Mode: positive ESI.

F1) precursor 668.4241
70.0654 <508> C4H8N+, 86.0966 <435> C5H12N+, 112.0865 <224> C5H10N3+, 130.0649 <102> C9H8N+, 141.1022 <278> C7H13N2O+,
159.0916 <999> C10H11N2+, 170.0597 <119> C11H8NO+, 185.1646 <89> C10H21N2O+, 187.0862 <80> C11H11N2O+, 199.1804 <120> C11H23N2O+,
211.1555 <309> C10H19N4O+, 213.1596 <241> C11H21N2O2+, 239.1496 <123> C11H19N4O2+, 262.8064 <75>, 272.1758 <99> C16H22N3O+,
284.1393 <96> C16H18N3O2+, 300.1715 <135> C17H22N3O2+, 309.1349 <299> C17H17N4O2+, 326.1612 <297> C17H20N5O2+, 541.0418 <76>,
587.3081 <90>, 668.4241 <670> C34H54N9O5+ precursor
Call: Ion C34H54N9O5+, likely [M+H]+ of C34H53N9O5; structure open. Class: Carboxylic acids and derivatives. (p = 0.95). Eluted at 4.7 min.
Chance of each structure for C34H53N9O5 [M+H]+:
- CC(C)CC1NC(=O)C(CC(C)C)NC(=O)C(C(C)C)NC(=O)C(CCCNC(=N)N)NC(=O)C(Cc2c[nH]c3ccccc23)NC1=O (in silico): 8%
- CCC(C)C1NC(=O)C(CC(C)C)NC(=O)C(C(C)C)NC(=O)C(CCCNC(=N)N)NC(=O)C(Cc2c[nH]c3ccccc23)NC1=O (in silico): 4%
- something else: 88%

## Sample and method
Source given for the study: environmental samples
Mass spectrometer: Q Exactive
Sample: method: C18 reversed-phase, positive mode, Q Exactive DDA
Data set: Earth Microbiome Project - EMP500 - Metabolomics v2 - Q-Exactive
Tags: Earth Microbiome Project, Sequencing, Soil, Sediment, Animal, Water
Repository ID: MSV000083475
